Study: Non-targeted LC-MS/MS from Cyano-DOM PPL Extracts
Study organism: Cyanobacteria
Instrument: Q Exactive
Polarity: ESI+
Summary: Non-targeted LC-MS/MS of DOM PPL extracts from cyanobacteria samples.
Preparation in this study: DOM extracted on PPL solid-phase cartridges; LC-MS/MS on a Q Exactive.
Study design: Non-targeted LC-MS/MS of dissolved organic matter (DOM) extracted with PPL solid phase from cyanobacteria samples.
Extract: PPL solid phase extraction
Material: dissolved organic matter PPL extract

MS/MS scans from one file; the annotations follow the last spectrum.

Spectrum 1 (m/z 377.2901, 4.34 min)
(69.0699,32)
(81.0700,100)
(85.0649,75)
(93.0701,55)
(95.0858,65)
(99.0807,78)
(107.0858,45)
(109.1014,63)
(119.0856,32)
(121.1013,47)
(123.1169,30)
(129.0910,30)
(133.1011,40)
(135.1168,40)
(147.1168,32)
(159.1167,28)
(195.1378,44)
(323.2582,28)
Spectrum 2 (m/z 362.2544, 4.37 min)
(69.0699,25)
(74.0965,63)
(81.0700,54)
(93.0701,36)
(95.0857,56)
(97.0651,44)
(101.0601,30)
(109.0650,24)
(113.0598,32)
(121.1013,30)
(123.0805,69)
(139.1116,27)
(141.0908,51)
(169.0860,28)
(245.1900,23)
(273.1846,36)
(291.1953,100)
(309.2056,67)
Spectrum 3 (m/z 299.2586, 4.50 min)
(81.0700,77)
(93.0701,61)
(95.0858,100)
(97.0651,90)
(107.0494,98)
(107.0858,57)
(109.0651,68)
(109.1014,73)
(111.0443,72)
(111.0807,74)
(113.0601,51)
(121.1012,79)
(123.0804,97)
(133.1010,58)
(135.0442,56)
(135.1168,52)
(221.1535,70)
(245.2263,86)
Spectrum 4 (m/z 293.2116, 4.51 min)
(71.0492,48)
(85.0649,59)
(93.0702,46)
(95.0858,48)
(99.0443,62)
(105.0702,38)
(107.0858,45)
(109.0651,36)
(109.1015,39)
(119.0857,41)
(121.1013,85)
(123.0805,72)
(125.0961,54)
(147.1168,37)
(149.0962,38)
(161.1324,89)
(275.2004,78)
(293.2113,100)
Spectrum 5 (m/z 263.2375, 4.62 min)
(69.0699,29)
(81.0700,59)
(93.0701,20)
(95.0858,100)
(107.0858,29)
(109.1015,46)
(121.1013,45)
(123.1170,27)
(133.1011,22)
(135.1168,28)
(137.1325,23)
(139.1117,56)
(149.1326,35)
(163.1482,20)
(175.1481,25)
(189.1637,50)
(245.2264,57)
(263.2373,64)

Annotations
1 (377.2901): Best ion formula, uncertain: C20H41O6+.
Fragment ions: m/z 69.0699 C5H9+; m/z 81.0700 C6H9+; m/z 85.0649 C5H9O+; m/z 93.0701 C7H9+; m/z 95.0858 C7H11+; m/z 99.0807 C6H11O+; m/z 107.0858 C8H11+; m/z 109.1014 C8H13+; m/z 119.0856 C9H11+; m/z 121.1013 C9H13+; m/z 123.1169 C9H15+; m/z 129.0910 C7H13O2+; m/z 133.1011 C10H13+; m/z 135.1168 C10H15+; m/z 147.1168 C11H15+; m/z 159.1167 C12H15+; m/z 195.1378 C12H19O2+; m/z 323.2582 C20H35O3+ (3 H2O lost)
2 (362.2544): The ion is C18H36NO6+. (p = 1.00).
Fragment ions: m/z 69.0699 C5H9+; m/z 81.0700 C6H9+; m/z 93.0701 C7H9+; m/z 95.0857 C7H11+; m/z 97.0651 C6H9O+; m/z 101.0601 C5H9O2+; m/z 109.0650 C7H9O+; m/z 113.0598 C6H9O2+; m/z 121.1013 C9H13+; m/z 123.0805 C8H11O+; m/z 139.1116 C9H15O+; m/z 141.0908 C8H13O2+; m/z 169.0860 C9H13O3+; m/z 245.1900 C17H25O+; m/z 273.1846 C18H25O2+ (H11NO4 lost); m/z 291.1953 C18H27O3+ (H9NO3 lost); m/z 309.2056 C18H29O4+ (2 H2O + NH3 lost)
3 (299.2586): C18H35O3+; most likely C18H34O3 as [M+H]+. No structure assigned. (p = 0.94).
Fragment ions: m/z 81.0700 C6H9+; m/z 93.0701 C7H9+; m/z 95.0858 C7H11+; m/z 97.0651 C6H9O+; m/z 107.0494 C7H7O+; m/z 107.0858 C8H11+; m/z 109.0651 C7H9O+; m/z 109.1014 C8H13+; m/z 111.0443 C6H7O2+; m/z 111.0807 C7H11O+; m/z 113.0601 C6H9O2+; m/z 121.1012 C9H13+; m/z 123.0804 C8H11O+; m/z 133.1010 C10H13+; m/z 135.1168 C10H15+; m/z 245.2263 C18H29+ (3 H2O lost)
4 (293.2116): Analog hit: 5-hydroxyculmorin | CC1(C)C(O)CCC2(C)C3C(O)CC2(C)C(O)C31 | [M+H-H2O]+ | delta +56.0262 | +C3H4O. Ion formula C18H29O3+. The formula is firmer than the structure.
Fragment ions: m/z 85.0649 C5H9O+; m/z 93.0702 C7H9+; m/z 95.0858 C7H11+; m/z 105.0702 C8H9+; m/z 107.0858 C8H11+; m/z 109.0651 C7H9O+; m/z 109.1015 C8H13+; m/z 119.0857 C9H11+; m/z 121.1013 C9H13+; m/z 123.0805 C8H11O+; m/z 125.0961 C8H13O+; m/z 147.1168 C11H15+; m/z 149.0962 C10H13O+; m/z 161.1324 C12H17+; m/z 275.2004 C18H27O2+ (H2O lost); m/z 293.2113 C18H29O3+ (precursor)
5 (263.2375): The ion is C18H31O+.
Fragment ions: m/z 69.0699 C5H9+; m/z 81.0700 C6H9+; m/z 93.0701 C7H9+; m/z 95.0858 C7H11+; m/z 107.0858 C8H11+; m/z 109.1015 C8H13+; m/z 121.1013 C9H13+; m/z 123.1170 C9H15+; m/z 133.1011 C10H13+; m/z 135.1168 C10H15+; m/z 137.1325 C10H17+; m/z 139.1117 C9H15O+; m/z 149.1326 C11H17+; m/z 163.1482 C12H19+; m/z 175.1481 C13H19+ (C5H12O lost); m/z 189.1637 C14H21+ (C4H10O lost); m/z 245.2264 C18H29+ (H2O lost); m/z 263.2373 C18H31O+ (precursor)
